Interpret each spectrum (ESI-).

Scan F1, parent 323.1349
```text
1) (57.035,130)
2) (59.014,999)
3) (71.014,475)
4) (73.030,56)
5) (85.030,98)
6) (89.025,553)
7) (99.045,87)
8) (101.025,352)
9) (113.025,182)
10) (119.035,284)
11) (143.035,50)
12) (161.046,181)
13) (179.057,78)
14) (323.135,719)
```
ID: Ion formula C13H23O9-; adduct and structure open. (p = 1.00). Energy setting: 27.5.
Assigned peaks: 323.135 = precursor; 179.057 = C6H11O6-; 161.046 = C6H9O5-; 143.035 = C6H7O4-; 119.035 = C4H7O4-; 113.025 = C5H5O3-; 101.025 = C4H5O3-; 99.045 = C5H7O2-; 89.025 = C3H5O3-; 85.030 = C4H5O2-; 73.030 = C3H5O2-; 71.014 = C3H3O2-; 59.014 = C2H3O2-; 57.035 = C3H5O-

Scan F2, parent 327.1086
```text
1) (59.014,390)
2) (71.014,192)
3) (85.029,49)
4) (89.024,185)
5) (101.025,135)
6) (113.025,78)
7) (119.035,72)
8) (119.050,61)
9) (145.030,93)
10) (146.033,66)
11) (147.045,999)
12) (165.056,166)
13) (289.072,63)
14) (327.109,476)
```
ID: C15H19O8-; most likely C15H20O8 as [M-H]-. No structure assigned. (p = 0.98). Energy setting: 27.5.
Assigned peaks: 327.109 = precursor; 165.056 = C9H9O3-; 147.045 = C9H7O2-; 145.030 = C9H5O2-; 119.050 = C8H7O-; 119.035 = C4H7O4-; 113.025 = C5H5O3-; 101.025 = C4H5O3-; 89.024 = C3H5O3-; 85.029 = C4H5O2-; 71.014 = C3H3O2-; 59.014 = C2H3O2-
Ranked candidates for C15H20O8 [M-H]-: O=C(O)C(Cc1ccccc1)OC1OC(CO)C(O)C(O)C1O (in silico) 22%; not listed 78%

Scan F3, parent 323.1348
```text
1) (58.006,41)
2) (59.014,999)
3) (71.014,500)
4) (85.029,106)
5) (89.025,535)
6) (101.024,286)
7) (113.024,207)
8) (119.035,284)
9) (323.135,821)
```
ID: C13H23O9-; most likely C13H24O9 as [M-H]-. No structure assigned. (p = 0.97). Energy setting: 27.5.
Assigned peaks: 323.135 = precursor; 119.035 = C4H7O4-; 113.024 = C5H5O3-; 101.024 = C4H5O3-; 89.025 = C3H5O3-; 85.029 = C4H5O2-; 71.014 = C3H3O2-; 59.014 = C2H3O2-

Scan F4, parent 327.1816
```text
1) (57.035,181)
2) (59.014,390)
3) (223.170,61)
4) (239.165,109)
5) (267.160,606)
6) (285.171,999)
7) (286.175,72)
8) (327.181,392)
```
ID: Ion formula C17H27O6-; adduct and structure open. Likely class: Prenol lipids. (p = 1.00). Energy setting: 27.5.
Assigned peaks: 327.181 = precursor; 285.171 = C15H25O5-; 267.160 = C15H23O4-; 239.165 = C14H23O3-; 223.170 = C14H23O2-; 59.014 = C2H3O2-; 57.035 = C3H5O-

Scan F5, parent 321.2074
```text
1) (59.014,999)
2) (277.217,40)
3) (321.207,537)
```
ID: C19H29O4-; most likely C19H30O4 as [M-H]-. No structure assigned. (p = 0.92). Energy setting: 27.5.
Assigned peaks: 321.207 = precursor; 59.014 = C2H3O2-

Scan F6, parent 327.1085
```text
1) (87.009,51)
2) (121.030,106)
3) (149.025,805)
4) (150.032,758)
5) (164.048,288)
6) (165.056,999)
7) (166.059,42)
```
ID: C15H19O8-; most likely C15H20O8 as [M-H]-. No structure assigned. (p = 0.98). Energy setting: 27.5.
Assigned peaks: 165.056 = C9H9O3-; 164.048 = C9H8O3-•; 150.032 = C8H6O3-•; 149.025 = C8H5O3-; 121.030 = C7H5O2-; 87.009 = C3H3O3-

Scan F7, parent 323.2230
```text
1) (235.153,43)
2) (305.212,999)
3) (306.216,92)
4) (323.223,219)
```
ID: C19H31O4-; most likely C19H32O4 as [M-H]-. No structure assigned. (p = 0.97). Energy setting: 27.5.
Assigned peaks: 323.223 = precursor; 305.212 = C19H29O3-

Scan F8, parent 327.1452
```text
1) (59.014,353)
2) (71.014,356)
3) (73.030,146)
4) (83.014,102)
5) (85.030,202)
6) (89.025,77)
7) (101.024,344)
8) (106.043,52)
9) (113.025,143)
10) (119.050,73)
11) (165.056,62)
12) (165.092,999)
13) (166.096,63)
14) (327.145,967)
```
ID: C16H23O7-; most likely C16H24O7 as [M-H]-. No structure assigned. Likely class: Fatty Acyls. (p = 0.99). Energy setting: 27.5.
Assigned peaks: 327.145 = precursor; 165.092 = C10H13O2-; 165.056 = C9H9O3-; 119.050 = C8H7O-; 113.025 = C5H5O3-; 101.024 = C4H5O3-; 89.025 = C3H5O3-; 85.030 = C4H5O2-; 83.014 = C4H3O2-; 73.030 = C3H5O2-; 71.014 = C3H3O2-; 59.014 = C2H3O2-
Ranked candidates for C16H24O7 [M-H]-: Rhododendrin, CC(CCc1ccc(O)cc1)OC1OC(CO)C(O)C(O)C1O 48%; not listed 52%

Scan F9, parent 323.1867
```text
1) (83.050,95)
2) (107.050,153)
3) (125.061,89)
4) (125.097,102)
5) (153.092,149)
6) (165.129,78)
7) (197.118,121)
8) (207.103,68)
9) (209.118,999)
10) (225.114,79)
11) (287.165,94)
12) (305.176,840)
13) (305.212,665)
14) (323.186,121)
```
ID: Ion formula C18H27O5-; adduct and structure open. (p = 1.00). Energy setting: 27.5.
Assigned peaks: 323.186 = precursor; 305.176 = C18H25O4-; 287.165 = C18H23O3-; 225.114 = C12H17O4-; 209.118 = C12H17O3-; 207.103 = C12H15O3-; 197.118 = C11H17O3-; 165.129 = C11H17O-; 153.092 = C9H13O2-; 125.097 = C8H13O-; 125.061 = C7H9O2-; 107.050 = C7H7O-; 83.050 = C5H7O-

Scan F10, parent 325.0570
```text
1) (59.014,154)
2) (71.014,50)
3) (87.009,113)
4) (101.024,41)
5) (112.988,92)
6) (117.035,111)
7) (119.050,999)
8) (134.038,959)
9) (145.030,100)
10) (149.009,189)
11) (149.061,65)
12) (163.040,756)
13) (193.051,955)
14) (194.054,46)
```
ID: C14H13O9-; most likely C14H14O9 as [M-H]-. No structure assigned. Likely class: Cinnamic acids and derivatives. (p = 0.97). Energy setting: 27.5.
Assigned peaks: 193.051 = C10H9O4-; 163.040 = C9H7O3-; 149.061 = C9H9O2-; 149.009 = C4H5O6-; 145.030 = C9H5O2-; 134.038 = C8H6O2-•; 119.050 = C8H7O-; 117.035 = C8H5O-; 112.988 = C4HO4-; 101.024 = C4H5O3-; 87.009 = C3H3O3-; 71.014 = C3H3O2-; 59.014 = C2H3O2-
Ranked candidates for C14H14O9 [M-H]-: Fertaric acid, COc1cc(C=CC(=O)OC(C(=O)O)C(O)C(=O)O)ccc1O 49%; COc1cc(C=CC(=O)OC(=O)C(O)C(O)C(=O)O)ccc1O 5%; not listed 46%

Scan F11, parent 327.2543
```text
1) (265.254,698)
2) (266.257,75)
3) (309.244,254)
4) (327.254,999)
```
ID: C19H35O4-; most likely C19H36O4 as [M-H]-. No structure assigned. Likely class: Fatty Acyls. (p = 0.99). Energy setting: 27.5.
Assigned peaks: 327.254 = precursor; 309.244 = C19H33O3-; 265.254 = C18H33O-
Ranked candidates for C19H36O4 [M-H]-: Nonadecandioic acid, O=C(O)CCCCCCCCCCCCCCCCCC(=O)O 45%; 4-propan-2-ylhexadecanedioic acid, CC(C)C(CCCCCCCCCCCC(=O)O)CCC(=O)O 4%; not listed 51%

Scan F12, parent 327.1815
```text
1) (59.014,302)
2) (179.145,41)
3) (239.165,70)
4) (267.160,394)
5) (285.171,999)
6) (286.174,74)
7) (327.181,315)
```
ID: Ion formula C17H27O6-; adduct and structure open. Likely class: Prenol lipids. (p = 1.00). Energy setting: 27.5.
Assigned peaks: 327.181 = precursor; 285.171 = C15H25O5-; 267.160 = C15H23O4-; 239.165 = C14H23O3-; 179.145 = C12H19O-; 59.014 = C2H3O2-

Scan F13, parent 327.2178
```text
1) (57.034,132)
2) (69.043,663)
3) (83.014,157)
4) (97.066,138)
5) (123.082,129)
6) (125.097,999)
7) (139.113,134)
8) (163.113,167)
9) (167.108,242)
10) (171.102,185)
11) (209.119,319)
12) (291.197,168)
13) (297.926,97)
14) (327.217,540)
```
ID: C18H31O5-; most likely C18H32O5 as [M-H]-. No structure assigned. (p = 0.94). Energy setting: 27.5.
Assigned peaks: 327.217 = precursor; 291.197 = C18H27O3-; 209.119 = C12H17O3-; 171.102 = C9H15O3-; 167.108 = C10H15O2-; 163.113 = C11H15O-; 139.113 = C9H15O-; 125.097 = C8H13O-; 123.082 = C8H11O-; 97.066 = C6H9O-; 83.014 = C4H3O2-; 57.034 = C3H5O-

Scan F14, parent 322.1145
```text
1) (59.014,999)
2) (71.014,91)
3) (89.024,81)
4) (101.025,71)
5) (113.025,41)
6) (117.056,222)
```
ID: C12H20NO9-; most likely C12H21NO9 as [M-H]-. No structure assigned. (p = 0.91). Energy setting: 27.5.
Assigned peaks: 117.056 = C5H9O3-; 113.025 = C5H5O3-; 101.025 = C4H5O3-; 89.024 = C3H5O3-; 71.014 = C3H3O2-; 59.014 = C2H3O2-
Ranked candidates for C11H19NO7 [M+HCOO]-: CCC(C#N)(CO)OC1OC(CO)C(O)C(O)C1O 6%; CC(C)(O)C(C#N)OC1OC(CO)C(O)C(O)C1O 4%; not listed 90%

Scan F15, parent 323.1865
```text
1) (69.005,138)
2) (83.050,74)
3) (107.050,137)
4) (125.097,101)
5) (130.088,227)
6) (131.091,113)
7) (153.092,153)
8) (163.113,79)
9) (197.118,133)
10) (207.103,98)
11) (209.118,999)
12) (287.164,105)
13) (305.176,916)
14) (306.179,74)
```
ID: Ion formula C18H27O5-; adduct and structure open. (p = 1.00). Energy setting: 27.5.
Assigned peaks: 305.176 = C18H25O4-; 209.118 = C12H17O3-; 207.103 = C12H15O3-; 197.118 = C11H17O3-; 163.113 = C11H15O-; 153.092 = C9H13O2-; 125.097 = C8H13O-; 107.050 = C7H7O-; 83.050 = C5H7O-

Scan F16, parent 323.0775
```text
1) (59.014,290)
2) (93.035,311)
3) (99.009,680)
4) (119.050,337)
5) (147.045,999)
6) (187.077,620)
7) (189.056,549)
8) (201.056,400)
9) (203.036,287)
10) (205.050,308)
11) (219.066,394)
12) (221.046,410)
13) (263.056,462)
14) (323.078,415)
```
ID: Ion formula C15H15O8-; adduct and structure open. (p = 1.00). Energy setting: 27.5.
Assigned peaks: 323.078 = precursor; 263.056 = C13H11O6-; 221.046 = C11H9O5-; 219.066 = C12H11O4-; 205.050 = C11H9O4-; 203.036 = C11H7O4-; 201.056 = C12H9O3-; 189.056 = C11H9O3-; 187.077 = C12H11O2-; 147.045 = C9H7O2-; 119.050 = C8H7O-; 99.009 = C4H3O3-; 93.035 = C6H5O-; 59.014 = C2H3O2-

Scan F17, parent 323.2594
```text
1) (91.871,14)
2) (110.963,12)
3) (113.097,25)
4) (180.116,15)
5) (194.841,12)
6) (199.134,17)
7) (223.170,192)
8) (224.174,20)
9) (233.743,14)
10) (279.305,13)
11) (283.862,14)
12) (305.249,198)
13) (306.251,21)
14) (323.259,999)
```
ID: Ion formula C20H35O3-; adduct and structure open. Likely class: Fatty Acyls. (p = 1.00). Energy setting: 27.5.
Assigned peaks: 323.259 = precursor; 305.249 = C20H33O2-; 223.170 = C14H23O2-; 199.134 = C11H19O3-; 113.097 = C7H13O-

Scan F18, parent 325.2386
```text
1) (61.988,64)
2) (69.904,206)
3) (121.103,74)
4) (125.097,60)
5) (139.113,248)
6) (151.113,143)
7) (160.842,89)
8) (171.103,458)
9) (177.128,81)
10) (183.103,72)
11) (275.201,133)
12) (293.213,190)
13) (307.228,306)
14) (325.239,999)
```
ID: Ion formula C19H33O4-; adduct and structure open. Likely class: Fatty Acyls. (p = 1.00). Energy setting: 27.5.
Assigned peaks: 325.239 = precursor; 307.228 = C19H31O3-; 293.213 = C18H29O3-; 275.201 = C18H27O2-; 183.103 = C10H15O3-; 177.128 = C12H17O-; 171.103 = C9H15O3-; 151.113 = C10H15O-; 139.113 = C9H15O-; 125.097 = C8H13O-; 121.103 = C9H13-

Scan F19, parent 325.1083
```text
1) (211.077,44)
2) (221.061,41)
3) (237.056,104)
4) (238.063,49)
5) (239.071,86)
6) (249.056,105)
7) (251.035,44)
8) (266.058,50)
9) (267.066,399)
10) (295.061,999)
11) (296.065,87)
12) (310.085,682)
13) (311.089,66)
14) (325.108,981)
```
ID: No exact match. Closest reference: Retusin 7-methyl ether, COc1ccc(-c2coc3c(O)c(OC)ccc3c2=O)cc1 ([M-H]- 297.0768), shifted by +28.0313 (+C2H4). (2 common, 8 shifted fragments) Ion C19H17O5-, neutral C19H18O5. The formula is firmer than the structure. Energy setting: 27.5.
Assigned peaks: 325.108 = precursor; 310.085 = C18H14O5-•; 295.061 = C17H11O5-; 267.066 = C16H11O4-; 239.071 = C15H11O3-; 211.077 = C14H11O2-

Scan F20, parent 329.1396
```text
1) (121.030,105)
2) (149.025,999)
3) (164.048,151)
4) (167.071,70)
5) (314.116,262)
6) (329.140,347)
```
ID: Ion formula C19H21O5-; adduct and structure open. (p = 1.00). Energy setting: 27.5.
Assigned peaks: 329.140 = precursor; 314.116 = C18H18O5-•; 167.071 = C9H11O3-; 164.048 = C9H8O3-•; 149.025 = C8H5O3-; 121.030 = C7H5O2-

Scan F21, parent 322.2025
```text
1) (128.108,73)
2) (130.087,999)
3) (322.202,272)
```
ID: C18H28NO4-; most likely C18H29NO4 as [M-H]-. No structure assigned. Likely class: Carboxylic acids and derivatives. (p = 0.98). Energy setting: 27.5.
Assigned peaks: 322.202 = precursor; 130.087 = C6H12NO2-; 128.108 = C7H14NO-
Ranked candidates for C18H29NO4 [M-H]-: JA-L-Ile, CCC=CCC1C(=O)CCC1CC(=O)NC(C(=O)O)C(C)CC 30%; CCC=CCC1C(=O)CCC1CC(=O)NC(CC(C)C)C(=O)O 13%; not listed 57%

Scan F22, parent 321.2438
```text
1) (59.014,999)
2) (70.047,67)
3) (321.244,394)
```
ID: Ion formula C20H33O3-; adduct and structure open. (p = 0.98). Energy setting: 27.5.
Assigned peaks: 321.244 = precursor; 59.014 = C2H3O2-

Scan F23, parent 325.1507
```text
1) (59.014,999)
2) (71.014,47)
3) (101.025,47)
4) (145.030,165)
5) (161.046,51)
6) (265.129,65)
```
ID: Ion formula C13H25O9-; adduct and structure open. (p = 1.00). Energy setting: 27.5.
Assigned peaks: 265.129 = C11H21O7-; 161.046 = C6H9O5-; 145.030 = C9H5O2-; 101.025 = C4H5O3-; 71.014 = C3H3O2-; 59.014 = C2H3O2-

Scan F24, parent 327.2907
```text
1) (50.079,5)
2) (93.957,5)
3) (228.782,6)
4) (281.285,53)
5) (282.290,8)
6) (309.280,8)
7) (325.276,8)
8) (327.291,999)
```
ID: Ion formula C20H39O3-; adduct and structure open. Likely class: Fatty Acyls. (p = 1.00). Energy setting: 27.5.
Assigned peaks: 327.291 = precursor; 309.280 = C20H37O2-; 281.285 = C19H37O-

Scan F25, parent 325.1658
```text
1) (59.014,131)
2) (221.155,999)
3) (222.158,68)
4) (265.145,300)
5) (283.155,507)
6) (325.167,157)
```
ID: Ion formula C17H25O6-; adduct and structure open. (p = 1.00). Energy setting: 27.5.
Assigned peaks: 325.167 = precursor; 283.155 = C15H23O5-; 265.145 = C15H21O4-; 221.155 = C14H21O2-; 59.014 = C2H3O2-

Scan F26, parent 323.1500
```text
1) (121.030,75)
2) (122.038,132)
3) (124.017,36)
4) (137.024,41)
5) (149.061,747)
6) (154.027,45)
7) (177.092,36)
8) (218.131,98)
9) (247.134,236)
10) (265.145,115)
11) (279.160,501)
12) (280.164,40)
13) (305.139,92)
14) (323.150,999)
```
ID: C17H23O6-; most likely C17H24O6 as [M-H]-. No structure assigned. (p = 0.99). Energy setting: 27.5.
Assigned peaks: 323.150 = precursor; 305.139 = C17H21O5-; 279.160 = C16H23O4-; 265.145 = C15H21O4-; 247.134 = C15H19O3-; 218.131 = C14H18O2-•; 177.092 = C11H13O2-; 149.061 = C9H9O2-; 137.024 = C7H5O3-; 122.038 = C7H6O2-•; 121.030 = C7H5O2-

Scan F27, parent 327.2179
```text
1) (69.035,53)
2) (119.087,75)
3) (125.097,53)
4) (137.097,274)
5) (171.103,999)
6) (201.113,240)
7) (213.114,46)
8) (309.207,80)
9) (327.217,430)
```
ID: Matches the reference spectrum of FA 18:2;O3: C18H32O5, ion [M-H]-. The places of the oxygens and of any double bond are not determined. Belongs to fatty acid. Energy setting: 27.5.
Assigned peaks: 327.217 = precursor; 309.207 = C18H29O4-; 213.114 = C11H17O4-; 201.113 = C10H17O4-; 171.103 = C9H15O3-; 137.097 = C9H13O-; 125.097 = C8H13O-; 119.087 = C9H11-; 69.035 = C4H5O-

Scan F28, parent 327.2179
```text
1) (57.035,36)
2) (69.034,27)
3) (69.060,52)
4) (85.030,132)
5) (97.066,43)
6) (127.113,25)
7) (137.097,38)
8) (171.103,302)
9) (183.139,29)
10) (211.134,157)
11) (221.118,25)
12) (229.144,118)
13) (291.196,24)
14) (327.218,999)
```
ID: Tentative: FA 18:2;O3 (C18H32O5, [M-H]-). The places of the oxygens and of any double bond are not determined. Compound class: fatty acid. Energy setting: 27.5.
Assigned peaks: 327.218 = precursor; 291.196 = C18H27O3-; 229.144 = C12H21O4-; 211.134 = C12H19O3-; 183.139 = C11H19O2-; 171.103 = C9H15O3-; 127.113 = C8H15O-; 97.066 = C6H9O-; 85.030 = C4H5O2-; 57.035 = C3H5O-

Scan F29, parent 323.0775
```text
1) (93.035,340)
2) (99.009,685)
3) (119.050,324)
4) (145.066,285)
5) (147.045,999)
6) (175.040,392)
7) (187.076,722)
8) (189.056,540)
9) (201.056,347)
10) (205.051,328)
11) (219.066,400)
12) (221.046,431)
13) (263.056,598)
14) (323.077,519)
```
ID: Ion formula C15H15O8-; adduct and structure open. (p = 1.00). Energy setting: 27.5.
Assigned peaks: 323.077 = precursor; 263.056 = C13H11O6-; 221.046 = C11H9O5-; 219.066 = C12H11O4-; 205.051 = C11H9O4-; 201.056 = C12H9O3-; 189.056 = C11H9O3-; 187.076 = C12H11O2-; 175.040 = C10H7O3-; 147.045 = C9H7O2-; 145.066 = C10H9O-; 119.050 = C8H7O-; 99.009 = C4H3O3-; 93.035 = C6H5O-

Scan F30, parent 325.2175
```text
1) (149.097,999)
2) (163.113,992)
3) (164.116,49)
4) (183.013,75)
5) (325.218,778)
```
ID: Ion formula C22H29O2-; adduct and structure open. (p = 1.00). Energy setting: 27.5.
Assigned peaks: 325.218 = precursor; 163.113 = C11H15O-; 149.097 = C10H13O-

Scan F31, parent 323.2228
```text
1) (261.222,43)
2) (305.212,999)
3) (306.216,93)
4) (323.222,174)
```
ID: C19H31O4-; most likely C19H32O4 as [M-H]-. No structure assigned. (p = 0.98). Energy setting: 27.5.
Assigned peaks: 323.222 = precursor; 305.212 = C19H29O3-; 261.222 = C18H29O-

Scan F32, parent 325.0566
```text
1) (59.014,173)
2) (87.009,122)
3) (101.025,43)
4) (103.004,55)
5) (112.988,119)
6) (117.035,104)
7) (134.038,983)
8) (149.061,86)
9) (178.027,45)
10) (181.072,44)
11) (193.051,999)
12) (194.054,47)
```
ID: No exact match. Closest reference: feruloyl malate, COc1cc(C=CC(=O)OC(CC(=O)O)C(=O)O)ccc1O ([M-H]- 309.0616), shifted by +15.9949 (+O). 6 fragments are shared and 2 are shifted. Formula C14H14O9, [M-H]-. Reads as an extra oxygen (hydroxylated or oxidized form). The scaffold is a hypothesis. Energy setting: 27.5.
Assigned peaks: 193.051 = C10H9O4-; 149.061 = C9H9O2-; 134.038 = C8H6O2-•; 117.035 = C8H5O-; 87.009 = C3H3O3-

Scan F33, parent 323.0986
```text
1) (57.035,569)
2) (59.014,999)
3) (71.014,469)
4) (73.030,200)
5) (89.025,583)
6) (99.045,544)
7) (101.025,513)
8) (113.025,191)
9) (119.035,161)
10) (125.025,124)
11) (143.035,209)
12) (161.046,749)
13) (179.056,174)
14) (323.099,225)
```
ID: Ion formula C12H19O10-; adduct and structure open. (p = 1.00). Energy setting: 27.5.
Assigned peaks: 323.099 = precursor; 179.056 = C6H11O6-; 161.046 = C6H9O5-; 143.035 = C6H7O4-; 125.025 = C6H5O3-; 119.035 = C4H7O4-; 113.025 = C5H5O3-; 101.025 = C4H5O3-; 99.045 = C5H7O2-; 89.025 = C3H5O3-; 73.030 = C3H5O2-; 71.014 = C3H3O2-; 59.014 = C2H3O2-; 57.035 = C3H5O-

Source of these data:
Source given for the study: Schisandra chinensis
MS platform: Q Exactive
Dataset: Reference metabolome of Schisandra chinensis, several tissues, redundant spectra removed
